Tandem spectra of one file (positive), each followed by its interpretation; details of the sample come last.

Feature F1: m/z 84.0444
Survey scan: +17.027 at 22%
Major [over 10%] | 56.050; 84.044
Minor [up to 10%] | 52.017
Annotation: Ion formula C4H6NO+; adduct and structure open. Possibly formed in the source. (p = 0.94). RT 687 s. CE 40.
Assigned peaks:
  m/z 84.044 C4H6NO+ (precursor)
  m/z 56.050 C3H6N+ (CO lost)
  m/z 52.017 C3H2N+ (CH4O lost)

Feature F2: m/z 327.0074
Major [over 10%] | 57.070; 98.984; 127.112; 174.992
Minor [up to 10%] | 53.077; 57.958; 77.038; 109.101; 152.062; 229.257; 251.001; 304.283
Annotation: Ion formula C9H19Cl3O4P+; adduct and structure open. Class: Organic phosphoric acids and derivatives. (p = 0.98). RT 678 s. CE 40.
Possible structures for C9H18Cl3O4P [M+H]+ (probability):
  Tris(1-chloro-2-propyl)phosphate, CC(CCl)OP(=O)(OC(C)CCl)OC(C)CCl (28%)
  bis(1-chloropropan-2-yl) 2-chloropropyl phosphate, CC(Cl)COP(=O)(OC(C)CCl)OC(C)CCl (5%)
  Tris(2-chloropropyl) phosphate, CC(Cl)COP(=O)(OCC(C)Cl)OCC(C)Cl (4%)
  something else (63%)
Assigned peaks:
  m/z 127.112 C8H15O+ (CH4Cl3O3P lost)
  m/z 57.070 C4H9+

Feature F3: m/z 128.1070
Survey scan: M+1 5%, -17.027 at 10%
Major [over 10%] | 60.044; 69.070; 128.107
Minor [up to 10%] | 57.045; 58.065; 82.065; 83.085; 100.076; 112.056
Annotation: Ion formula C7H14NO+; adduct and structure open. (p = 1.00). RT 687 s. CE 40.
Assigned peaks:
  m/z 128.107 C7H14NO+ (precursor)
  m/z 100.076 C5H10NO+ (C2H4 lost)
  m/z 83.085 C6H11+ (CH3NO lost)
  m/z 82.065 C5H8N+ (C2H6O lost)
  m/z 69.070 C5H9+ (C2H5NO lost)
  m/z 60.044 C2H6NO+ (C5H8 lost)
  m/z 58.065 C3H8N+ (C4H6O lost)

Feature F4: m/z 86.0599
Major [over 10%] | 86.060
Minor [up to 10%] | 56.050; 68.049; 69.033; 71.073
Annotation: C4H8NO+; most likely C4H7NO as [M+H]+. No structure assigned. (p = 0.92). RT 679 s. CE 40.
Assigned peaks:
  m/z 86.060 C4H8NO+ (precursor)
  m/z 69.033 C4H5O+ (NH3 lost)
  m/z 68.049 C4H6N+ (H2O lost)
  m/z 56.050 C3H6N+ (CH2O lost)

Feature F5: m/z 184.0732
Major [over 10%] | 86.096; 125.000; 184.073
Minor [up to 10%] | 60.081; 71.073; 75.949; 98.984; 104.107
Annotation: Ion formula C5H15NO4P+; adduct and structure open. (p = 1.00). RT 683 s. CE 40.
Assigned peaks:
  m/z 184.073 C5H15NO4P+ (precursor)
  m/z 125.000 C2H6O4P+ (C3H9N lost)
  m/z 104.107 C5H14NO+ (HPO3 lost)
  m/z 98.984 H4O4P+ (C5H11N lost)
  m/z 86.096 C5H12N+ (H3PO4 lost)
  m/z 60.081 C3H10N+ (C2H5O4P lost)

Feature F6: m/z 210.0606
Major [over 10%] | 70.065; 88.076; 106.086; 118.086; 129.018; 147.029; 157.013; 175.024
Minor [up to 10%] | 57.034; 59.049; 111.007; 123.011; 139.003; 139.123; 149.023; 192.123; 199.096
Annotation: Ion formula C6H12NO7+; adduct and structure open. Class: Carboxylic acids and derivatives. (p = 1.00). RT 680 s. CE 40.
Assigned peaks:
  m/z 175.024 C6H7O6+ (H2O + NH3 lost)
  m/z 157.013 C6H5O5+ (2 H2O + NH3 lost)
  m/z 147.029 C5H7O5+ (CH5NO2 lost)
  m/z 129.018 C5H5O4+ (CH7NO3 lost)
  m/z 111.007 C5H3O3+ (CH9NO4 lost)
  m/z 59.049 C3H7O+ (C3H5NO6 lost)
  m/z 57.034 C3H5O+ (C3H7NO6 lost)

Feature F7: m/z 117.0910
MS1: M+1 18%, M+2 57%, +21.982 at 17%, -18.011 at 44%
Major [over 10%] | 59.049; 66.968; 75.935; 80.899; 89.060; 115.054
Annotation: Ion formula C6H13O2+; adduct and structure open. (p = 1.00). RT 687 s. CE 40.
Assigned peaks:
  m/z 89.060 C4H9O2+ (C2H4 lost)
  m/z 59.049 C3H7O+ (C3H6O lost)

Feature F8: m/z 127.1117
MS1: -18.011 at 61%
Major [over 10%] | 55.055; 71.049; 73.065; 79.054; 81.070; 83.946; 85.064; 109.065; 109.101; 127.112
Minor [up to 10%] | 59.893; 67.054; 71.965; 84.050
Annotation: C8H15O+; most likely C8H14O as [M+H]+. No structure assigned. (p = 0.92). RT 686 s. CE 40.
Assigned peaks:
  m/z 127.112 C8H15O+ (precursor)
  m/z 109.101 C8H13+ (H2O lost)
  m/z 85.064 C5H9O+ (C3H6 lost)
  m/z 81.070 C6H9+ (C2H6O lost)
  m/z 79.054 C6H7+ (C2H8O lost)
  m/z 73.065 C4H9O+ (C4H6 lost)
  m/z 71.049 C4H7O+ (C4H8 lost)
  m/z 67.054 C5H7+ (C3H8O lost)
  m/z 55.055 C4H7+ (C4H8O lost)

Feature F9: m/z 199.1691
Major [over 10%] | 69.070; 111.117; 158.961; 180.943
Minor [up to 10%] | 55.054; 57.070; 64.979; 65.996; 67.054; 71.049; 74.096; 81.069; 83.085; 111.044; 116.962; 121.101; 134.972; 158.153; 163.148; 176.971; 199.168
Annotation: Ion formula C12H23O2+; adduct and structure open. Possibly formed in the source. (p = 1.00). RT 686 s. CE 40.
Assigned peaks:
  m/z 199.168 C12H23O2+ (precursor)
  m/z 111.117 C8H15+ (C4H8O2 lost)
  m/z 83.085 C6H11+ (C6H12O2 lost)
  m/z 81.069 C6H9+ (C6H14O2 lost)
  m/z 71.049 C4H7O+ (C8H16O lost)
  m/z 69.070 C5H9+ (C7H14O2 lost)
  m/z 55.054 C4H7+ (C8H16O2 lost)

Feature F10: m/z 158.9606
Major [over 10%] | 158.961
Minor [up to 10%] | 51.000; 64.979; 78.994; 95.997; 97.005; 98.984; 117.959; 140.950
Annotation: Ion formula CH5O5P2+; adduct and structure open. (p = 0.94). RT 679 s. CE 40.
Possible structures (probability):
  Medronic acid, O=P(O)(O)CP(=O)(O)O as [M+H-H2O]+ (30%)
  O=P1(O)CP(=O)(O)O1 as [M+H]+ (13%)
  O=P(=O)CP(=O)(O)O as [M+H]+ (8%)
  CP1(=O)OP(=O)(O)O1 as [M+H]+ (4%)
  something else (45%)
Assigned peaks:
  m/z 158.961 CH5O5P2+ (precursor)
  m/z 140.950 CH3O4P2+ (H2O lost)

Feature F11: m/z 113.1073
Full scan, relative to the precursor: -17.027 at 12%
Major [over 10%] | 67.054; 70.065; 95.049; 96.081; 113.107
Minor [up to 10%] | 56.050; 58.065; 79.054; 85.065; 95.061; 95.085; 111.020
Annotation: C6H13N2+; most likely C6H12N2 as [M+H]+. No structure assigned. (p = 0.94). RT 684 s. CE 40.
Assigned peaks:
  m/z 113.107 C6H13N2+ (precursor)
  m/z 96.081 C6H10N+ (NH3 lost)
  m/z 70.065 C4H8N+ (C2H5N lost)
  m/z 67.054 C5H7+ (CH6N2 lost)
  m/z 58.065 C3H8N+ (C3H5N lost)
  m/z 56.050 C3H6N+ (C3H7N lost)

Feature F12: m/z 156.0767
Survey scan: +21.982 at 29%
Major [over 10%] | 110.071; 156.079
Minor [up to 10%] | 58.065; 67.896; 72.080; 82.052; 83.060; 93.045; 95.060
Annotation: Neutral formula C6H9N3O2 ([M+H]+); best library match histidine, SMILES NC(Cc1cnc[nH]1)C(=O)O. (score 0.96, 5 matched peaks). RT 683 s. CE 40.
Assigned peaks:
  m/z 110.071 C5H8N3+ histidine immonium
  m/z 95.060 C5H7N2+ (CH3NO2 lost)
  m/z 93.045 C5H5N2+ (CH5NO2 lost)
  m/z 83.060 C4H7N2+ from *Cc1cnc[nH]1

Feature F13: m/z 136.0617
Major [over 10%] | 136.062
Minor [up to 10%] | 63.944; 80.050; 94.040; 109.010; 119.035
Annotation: Ion formula C5H6N5+; adduct and structure open. Class: Imidazopyrimidines. (p = 1.00). RT 678 s. CE 40.
Assigned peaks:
  m/z 136.062 C5H6N5+ (precursor)
  m/z 119.035 C5H3N4+ (NH3 lost)
  m/z 94.040 C4H4N3+ (CH2N2 lost)

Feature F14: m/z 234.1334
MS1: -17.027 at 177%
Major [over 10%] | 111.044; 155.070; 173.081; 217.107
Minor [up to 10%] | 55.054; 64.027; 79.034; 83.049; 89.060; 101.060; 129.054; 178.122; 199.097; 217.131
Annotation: Ion formula C10H20NO5+; adduct and structure open. (p = 1.00). RT 684 s. CE 40.
Assigned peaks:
  m/z 217.107 C10H17O5+ (NH3 lost)
  m/z 173.081 C8H13O4+ (C2H7NO lost)
  m/z 155.070 C8H11O3+ (C2H9NO2 lost)
  m/z 129.054 C6H9O3+ (C4H11NO2 lost)
  m/z 111.044 C6H7O2+ (C4H13NO3 lost)
  m/z 101.060 C5H9O2+ (C5H11NO3 lost)
  m/z 89.060 C4H9O2+ (C6H11NO3 lost)
  m/z 83.049 C5H7O+ (C5H13NO4 lost)
  m/z 55.054 C4H7+ (C6H13NO5 lost)

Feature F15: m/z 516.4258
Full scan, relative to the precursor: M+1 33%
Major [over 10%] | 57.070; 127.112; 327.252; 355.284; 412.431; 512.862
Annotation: Ion formula C29H58NO6+; adduct and structure open. Class: Glycerolipids. (p = 1.00). RT 683 s. CE 40.
Assigned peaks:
  m/z 355.284 C21H39O4+ (C8H19NO2 lost)
  m/z 327.252 C19H35O4+ (C10H23NO2 lost)
  m/z 127.112 C8H15O+
  m/z 57.070 C4H9+

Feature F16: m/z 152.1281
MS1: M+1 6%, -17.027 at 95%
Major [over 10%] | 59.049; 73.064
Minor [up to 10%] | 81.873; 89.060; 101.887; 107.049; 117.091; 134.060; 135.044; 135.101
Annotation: C6H18NO3+; most likely C6H14O3 as [M+NH4]+. No structure assigned. Class: Organooxygen compounds. (p = 0.97). RT 685 s. CE 40.
Assigned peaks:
  m/z 135.101 C6H15O3+ (NH3 lost)
  m/z 117.091 C6H13O2+ (H2O + NH3 lost)
  m/z 89.060 C4H9O2+ (C2H9NO lost)
  m/z 73.064 C4H9O+ (C2H9NO2 lost)
  m/z 59.049 C3H7O+ (C3H11NO2 lost)

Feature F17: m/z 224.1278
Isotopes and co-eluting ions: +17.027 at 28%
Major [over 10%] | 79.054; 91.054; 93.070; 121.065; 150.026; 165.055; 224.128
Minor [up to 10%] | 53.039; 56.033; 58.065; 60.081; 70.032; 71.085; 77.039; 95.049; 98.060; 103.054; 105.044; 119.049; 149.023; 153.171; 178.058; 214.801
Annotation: Ion formula C12H18NO3+; adduct and structure open. (p = 1.00). RT 682 s. CE 40.
Possible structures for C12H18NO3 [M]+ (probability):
  tyrosine betaine, C[N+](C)(C)C(Cc1ccc(O)cc1)C(=O)O (10%)
  C[N+](C)(C)CC(OC(=O)O)c1ccccc1 (in silico) (5%)
  something else (85%)
Assigned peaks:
  m/z 224.128 C12H18NO3+ (precursor)
  m/z 165.055 C9H9O3+ (C3H9N lost)
  m/z 121.065 C8H9O+ (C4H9NO2 lost)
  m/z 119.049 C8H7O+ (C4H11NO2 lost)
  m/z 95.049 C6H7O+ (C6H11NO2 lost)
  m/z 93.070 C7H9+ (C5H9NO3 lost)
  m/z 91.054 C7H7+ (C5H11NO3 lost)
  m/z 79.054 C6H7+ (C6H11NO3 lost)
  m/z 77.039 C6H5+ (C6H13NO3 lost)
  m/z 60.081 C3H10N+ (C9H8O3 lost)
  m/z 58.065 C3H8N+ (C9H10O3 lost)

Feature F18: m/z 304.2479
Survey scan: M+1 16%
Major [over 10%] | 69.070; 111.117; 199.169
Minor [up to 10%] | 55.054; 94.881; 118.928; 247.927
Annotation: Ion formula C16H34NO4+; adduct and structure open. Class: Carboxylic acids and derivatives. (p = 1.00). RT 684 s. CE 40.
Assigned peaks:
  m/z 199.169 C12H23O2+ (C4H11NO2 lost)
  m/z 111.117 C8H15+ (C8H19NO4 lost)
  m/z 69.070 C5H9+
  m/z 55.054 C4H7+

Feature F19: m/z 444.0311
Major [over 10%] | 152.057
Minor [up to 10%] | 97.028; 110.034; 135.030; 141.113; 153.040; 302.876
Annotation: C10H15N5O11P2, seen as [M+H]+. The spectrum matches Guanosine diphosphate, Nc1nc(=O)c2ncn(C3OC(COP(=O)(O)OP(=O)(O)O)C(O)C3O)c2[nH]1 (MSI level 2). Regioisomers cannot be ruled out by MS2. (Nucleosides, nucleotides, and analogues > Purine nucleotides). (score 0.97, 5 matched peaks). RT 687 s. CE 40.
Assigned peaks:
  m/z 153.040 C5H5N4O2+
  m/z 152.057 C5H6N5O+ protonated guanine
  m/z 135.030 C5H3N4O+
  m/z 110.034 C4H4N3O+
  m/z 97.028 C5H5O2+

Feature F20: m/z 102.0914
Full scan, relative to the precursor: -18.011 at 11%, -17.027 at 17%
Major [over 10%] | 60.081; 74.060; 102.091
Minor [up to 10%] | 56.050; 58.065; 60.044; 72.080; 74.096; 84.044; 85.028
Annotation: Ion formula C5H12NO+; adduct and structure open. (p = 1.00). RT 686 s. CE 40.
Assigned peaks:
  m/z 102.091 C5H12NO+ (precursor)
  m/z 74.096 C4H12N+ (CO lost)
  m/z 74.060 C3H8NO+ (C2H4 lost)
  m/z 72.080 C4H10N+ (CH2O lost)
  m/z 60.081 C3H10N+ (C2H2O lost)
  m/z 60.044 C2H6NO+ (C3H6 lost)
  m/z 58.065 C3H8N+ (C2H4O lost)
  m/z 56.050 C3H6N+ (C2H6O lost)

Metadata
Mass spectrometer: Thermo Q Exactive HF-X Orbitrap
Run type: pooled QC
Method: data-dependent MS/MS, positive mode
Sample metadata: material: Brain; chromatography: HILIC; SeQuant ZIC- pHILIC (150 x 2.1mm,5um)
Title: Balancing brain metabolic states during sickness and recovery sleep
